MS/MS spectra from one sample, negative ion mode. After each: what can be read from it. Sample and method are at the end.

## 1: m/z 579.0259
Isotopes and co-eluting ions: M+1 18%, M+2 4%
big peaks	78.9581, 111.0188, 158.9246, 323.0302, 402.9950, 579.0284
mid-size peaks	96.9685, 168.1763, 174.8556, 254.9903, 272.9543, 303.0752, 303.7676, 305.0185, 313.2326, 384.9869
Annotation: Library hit: Uridine 5'-diphosphoglucuronic acid; C15H22N2O18P2; [M-H]-; O=C(O)C1OC(OP(=O)(O)OP(=O)(O)OCC2OC(n3ccc(O)nc3=O)C(O)C2O)C(O)C(O)C1O. A positional isomer or stereoisomer could give the same spectrum. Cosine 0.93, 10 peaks. It comes off at 2.5 min. Collision energy 40.
Assigned peaks: 579.0284 = C15H21N2O18P2- precursor | 402.9950 = C14H13O10P2- | 323.0302 = C14H12O7P- | 305.0185 = C7H15O9P2- | 254.9903 = C6H8O9P- | 111.0188 = C4H3N2O2- | 96.9685 = H2O4P- | 78.9581 = O3P-

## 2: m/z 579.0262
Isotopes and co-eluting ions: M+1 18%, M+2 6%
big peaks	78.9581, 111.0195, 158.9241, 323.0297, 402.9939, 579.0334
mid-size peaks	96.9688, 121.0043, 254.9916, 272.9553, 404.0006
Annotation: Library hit: Uridine 5'-diphosphoglucuronic acid; C15H22N2O18P2; [M-H]-; C(OP(=O)(O)OP(=O)(O)OC1OC(C(=O)O)C(O)C(O)C1O)C1OC(n2ccc(O)nc2=O)C(O)C1O. Isomers are not excluded. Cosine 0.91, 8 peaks. It comes off at 2.6 min. Collision energy 40.
Assigned peaks: 323.0297 = C14H12O7P- | 272.9553 = C5H7O9P2- | 111.0195 = C4H3N2O2- | 96.9688 = H2O4P- | 78.9581 = O3P-

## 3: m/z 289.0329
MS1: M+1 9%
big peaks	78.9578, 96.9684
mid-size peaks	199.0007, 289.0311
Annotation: Ion C7H14O10P-, likely [M-H]- of C7H15O10P; structure open. Confidence 0.98. It comes off at 2.0 min. Collision energy 40.
Assigned peaks: 289.0311 = C7H14O10P- precursor | 199.0007 = C4H8O7P- | 96.9684 = H2O4P- | 78.9578 = O3P-
Candidates for C7H15O10P [M-H]-, with the chance of each: O=CC(O)C(O)C(O)C(O)C(O)COP(=O)(O)O 11% | O=P(O)(O)OCC1OC(O)(CO)C(O)C(O)C1O 6% | none of these 83%

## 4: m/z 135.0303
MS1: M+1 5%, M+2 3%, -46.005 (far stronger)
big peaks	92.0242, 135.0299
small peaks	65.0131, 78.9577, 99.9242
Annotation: Ion formula C5H3N4O-; adduct and structure open. Confidence 0.92. It comes off at 1.9 min. Collision energy 40.
Assigned peaks: 135.0299 = C5H3N4O- precursor | 92.0242 = C4H2N3- | 65.0131 = C3HN2-

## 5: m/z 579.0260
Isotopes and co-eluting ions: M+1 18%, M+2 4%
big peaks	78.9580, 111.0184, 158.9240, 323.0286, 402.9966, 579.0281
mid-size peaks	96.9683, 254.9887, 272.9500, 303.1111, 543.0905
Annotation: Neutral formula C15H22N2O18P2 ([M-H]-); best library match Uridine 5'-diphosphoglucuronic acid, SMILES OC1C(O)C(OP(=O)(O)OP(=O)(O)OCC2OC(n3ccc(O)nc3=O)C(O)C2O)OC(C(=O)O)C1O. No standard was run, so an isomer is possible. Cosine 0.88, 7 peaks. It comes off at 1.9 min. Collision energy 40.
Assigned peaks: 579.0281 = C15H21N2O18P2- precursor | 323.0286 = C7H17O10P2- | 111.0184 = C4H3N2O2- | 96.9683 = H2O4P- | 78.9580 = O3P-

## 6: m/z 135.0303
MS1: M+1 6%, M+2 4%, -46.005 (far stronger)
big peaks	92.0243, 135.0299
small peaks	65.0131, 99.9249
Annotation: Ion formula C5H3N4O-; adduct and structure open. Confidence 0.92. It comes off at 2.2 min. Collision energy 40.
Assigned peaks: 135.0299 = C5H3N4O- precursor | 92.0243 = C4H2N3- | 65.0131 = C3HN2-

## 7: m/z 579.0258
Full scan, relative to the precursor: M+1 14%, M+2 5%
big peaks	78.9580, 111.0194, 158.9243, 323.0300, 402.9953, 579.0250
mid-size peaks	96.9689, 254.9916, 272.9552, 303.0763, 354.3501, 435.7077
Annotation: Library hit: Uridine 5'-diphosphoglucuronic acid; C15H22N2O18P2; [M-H]-; O=C(O)C1OC(OP(=O)(O)OP(=O)(O)OCC2OC(n3ccc(O)nc3=O)C(O)C2O)C(O)C(O)C1O. Stereochemistry is not determined. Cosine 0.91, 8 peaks. It comes off at 2.3 min. Collision energy 40.
Assigned peaks: 579.0250 = C15H21N2O18P2- precursor | 402.9953 = C14H13O10P2- | 323.0300 = C14H12O7P- | 272.9552 = C5H7O9P2- | 111.0194 = C4H3N2O2- | 96.9689 = H2O4P- | 78.9580 = O3P-

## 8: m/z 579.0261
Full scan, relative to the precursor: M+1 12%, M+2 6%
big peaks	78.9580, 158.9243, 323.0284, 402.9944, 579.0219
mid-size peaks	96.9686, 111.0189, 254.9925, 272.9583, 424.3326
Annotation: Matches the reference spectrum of Uridine 5'-diphosphoglucuronic acid. Formula C15H22N2O18P2, ion [M-H]-, structure O=C(O)C1OC(OP(=O)(O)OP(=O)(O)OCC2OC(n3ccc(O)nc3=O)C(O)C2O)C(O)C(O)C1O. A positional isomer or stereoisomer could give the same spectrum. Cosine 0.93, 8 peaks. It comes off at 2.4 min. Collision energy 40.
Assigned peaks: 579.0219 = C15H21N2O18P2- precursor | 323.0284 = C7H17O10P2- | 111.0189 = C4H3N2O2- | 96.9686 = H2O4P- | 78.9580 = O3P-

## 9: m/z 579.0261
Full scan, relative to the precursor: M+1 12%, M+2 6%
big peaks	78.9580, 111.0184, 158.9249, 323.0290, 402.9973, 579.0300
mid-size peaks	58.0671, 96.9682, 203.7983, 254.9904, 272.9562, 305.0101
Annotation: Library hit: Uridine 5'-diphosphoglucuronic acid; C15H22N2O18P2; [M-H]-; OC1C(O)C(OP(=O)(O)OP(=O)(O)OCC2OC(n3ccc(O)nc3=O)C(O)C2O)OC(C(=O)O)C1O. A positional isomer or stereoisomer could give the same spectrum. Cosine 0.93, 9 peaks. It comes off at 2.5 min. Collision energy 40.
Assigned peaks: 323.0290 = C7H17O10P2- | 111.0184 = C4H3N2O2- | 96.9682 = H2O4P- | 78.9580 = O3P-

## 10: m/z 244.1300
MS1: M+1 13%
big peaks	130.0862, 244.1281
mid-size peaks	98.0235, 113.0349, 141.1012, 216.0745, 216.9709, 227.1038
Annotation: Ion formula C10H18N3O4-; adduct and structure open. Class: Carboxylic acids and derivatives. Confidence 1.00. It comes off at 2.4 min. Collision energy 40.
Assigned peaks: 244.1281 = C10H18N3O4- precursor | 130.0862 = C6H12NO2- | 113.0349 = C4H5N2O2- | 98.0235 = C4H4NO2-

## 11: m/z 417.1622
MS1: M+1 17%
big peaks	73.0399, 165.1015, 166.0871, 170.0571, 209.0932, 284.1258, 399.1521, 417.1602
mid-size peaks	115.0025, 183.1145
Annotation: Ion C16H25N4O9-, likely [M-H]- of C16H26N4O9; structure open. Confidence 0.99. It comes off at 2.4 min. Collision energy 40.
Assigned peaks: 417.1602 = C16H25N4O9- precursor | 284.1258 = C15H16N4O2-• | 170.0571 = C8H10O4-• | 166.0871 = C9H12NO2- | 165.1015 = C9H13N2O- | 115.0025 = C4H3O4- | 73.0399 = C2H5N2O-

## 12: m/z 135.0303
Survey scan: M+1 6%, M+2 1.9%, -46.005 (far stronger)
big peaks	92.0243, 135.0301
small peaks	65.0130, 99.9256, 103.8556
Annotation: Ion formula C5H3N4O-; adduct and structure open. Confidence 0.92. It comes off at 2.4 min. Collision energy 40.
Assigned peaks: 135.0301 = C5H3N4O- precursor | 92.0243 = C4H2N3-

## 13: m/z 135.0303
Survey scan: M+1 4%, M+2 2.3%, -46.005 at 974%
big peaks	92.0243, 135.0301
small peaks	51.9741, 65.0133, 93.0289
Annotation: Ion formula C5H3N4O-; adduct and structure open. Confidence 1.00. It comes off at 2.6 min. Collision energy 40.
Assigned peaks: 135.0301 = C5H3N4O- precursor | 92.0243 = C4H2N3- | 65.0133 = C3HN2-

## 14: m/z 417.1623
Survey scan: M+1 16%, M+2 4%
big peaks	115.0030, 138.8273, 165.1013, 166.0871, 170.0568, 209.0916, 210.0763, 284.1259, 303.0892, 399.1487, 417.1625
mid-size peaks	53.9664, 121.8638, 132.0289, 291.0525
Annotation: Formula C22H24F2N2O4 ([M-H]-), rings plus double bonds: 11. No structure assigned. It comes off at 2.3 min. Collision energy 40.
Assigned peaks: 417.1625 = C22H23F2N2O4- precursor | 399.1487 = C22H21F2N2O3- | 303.0892 = C16H14FNO4-• | 210.0763 = C10H12NO4- | 209.0916 = C10H13N2O3- | 170.0568 = C8H10O4-• | 165.1013 = C9H13N2O- | 132.0289 = C4H6NO4- | 115.0030 = C4H3O4-

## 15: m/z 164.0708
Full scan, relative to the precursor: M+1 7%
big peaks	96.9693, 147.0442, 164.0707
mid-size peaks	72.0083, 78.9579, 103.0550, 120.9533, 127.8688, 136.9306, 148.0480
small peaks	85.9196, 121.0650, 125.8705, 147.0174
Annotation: C9H11NO2, seen as [M-H]-; assigned to Phenylalanine, NC(Cc1ccccc1)C(=O)O. Confidence 0.99. It comes off at 2.0 min. Collision energy 40.
Assigned peaks: 164.0707 = C9H10NO2- precursor | 147.0442 = C9H7O2- | 103.0550 = C8H7- | 72.0083 = C2H2NO2-
Candidates for C9H11NO2 [M-H]-, with the chance of each: Phenylalanine, NC(Cc1ccccc1)C(=O)O 99% | none of these 1%

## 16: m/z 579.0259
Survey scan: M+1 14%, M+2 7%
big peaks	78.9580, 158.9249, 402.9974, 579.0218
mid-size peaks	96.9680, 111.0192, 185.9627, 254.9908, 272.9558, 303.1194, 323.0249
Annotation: Level 2: Uridine 5'-diphosphoglucuronic acid | C15H22N2O18P2 | [M-H]- | O=C(O)C1OC(OP(=O)(O)OP(=O)(O)OCC2OC(n3ccc(O)nc3=O)C(O)C2O)C(O)C(O)C1O Regioisomers cannot be ruled out by MS2. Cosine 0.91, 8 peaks. It comes off at 2.7 min. Collision energy 40.
Assigned peaks: 579.0218 = C15H21N2O18P2- precursor | 323.0249 = C13H9NO9-• | 111.0192 = C4H3N2O2- | 96.9680 = H2O4P- | 78.9580 = O3P-

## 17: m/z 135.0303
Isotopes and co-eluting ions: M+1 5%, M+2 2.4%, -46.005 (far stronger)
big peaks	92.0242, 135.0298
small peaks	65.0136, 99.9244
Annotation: Ion formula C5H3N4O-; adduct and structure open. Confidence 0.92. It comes off at 2.2 min. Collision energy 40.
Assigned peaks: 135.0298 = C5H3N4O- precursor | 92.0242 = C4H2N3- | 65.0136 = C3HN2-

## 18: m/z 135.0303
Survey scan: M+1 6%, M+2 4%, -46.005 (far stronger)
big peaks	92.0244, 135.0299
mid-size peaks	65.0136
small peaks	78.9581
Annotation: Ion formula C5H3N4O-; adduct and structure open. Confidence 0.92. It comes off at 2.1 min. Collision energy 40.
Assigned peaks: 135.0299 = C5H3N4O- precursor | 92.0244 = C4H2N3- | 65.0136 = C3HN2-

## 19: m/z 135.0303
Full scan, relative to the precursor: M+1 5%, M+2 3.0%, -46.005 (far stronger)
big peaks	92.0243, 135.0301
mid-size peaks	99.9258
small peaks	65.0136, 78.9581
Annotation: Ion formula C5H3N4O-; adduct and structure open. Confidence 0.92. It comes off at 2.0 min. Collision energy 40.
Assigned peaks: 135.0301 = C5H3N4O- precursor | 92.0243 = C4H2N3- | 65.0136 = C3HN2-

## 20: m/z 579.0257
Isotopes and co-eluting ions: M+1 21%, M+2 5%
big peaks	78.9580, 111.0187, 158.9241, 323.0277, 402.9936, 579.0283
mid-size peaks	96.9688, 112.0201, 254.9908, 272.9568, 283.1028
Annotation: Level 2: Uridine 5'-diphosphoglucuronic acid | C15H22N2O18P2 | [M-H]- | O=C(O)C1OC(OP(=O)(O)OP(=O)(O)OCC2OC(n3ccc(O)nc3=O)C(O)C2O)C(O)C(O)C1O Regioisomers cannot be ruled out by MS2. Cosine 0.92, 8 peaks. It comes off at 2.2 min. Collision energy 40.
Assigned peaks: 579.0283 = C15H21N2O18P2- precursor | 402.9936 = C9H13N2O12P2- | 323.0277 = C7H17O10P2- | 111.0187 = C4H3N2O2- | 96.9688 = H2O4P- | 78.9580 = O3P-

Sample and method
Organism or sample type: Homo sapiens
MS platform: Thermo Q Exactive HF-X Orbitrap
Preparation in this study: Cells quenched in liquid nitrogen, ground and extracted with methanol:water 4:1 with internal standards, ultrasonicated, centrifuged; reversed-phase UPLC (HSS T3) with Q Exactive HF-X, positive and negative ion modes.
Material: gastric cancer cells
Method: negative ion mode
Strain: SNU-668 Erastin-resistant
Genotype: ESRP1 knockdown (shRNA)
Sample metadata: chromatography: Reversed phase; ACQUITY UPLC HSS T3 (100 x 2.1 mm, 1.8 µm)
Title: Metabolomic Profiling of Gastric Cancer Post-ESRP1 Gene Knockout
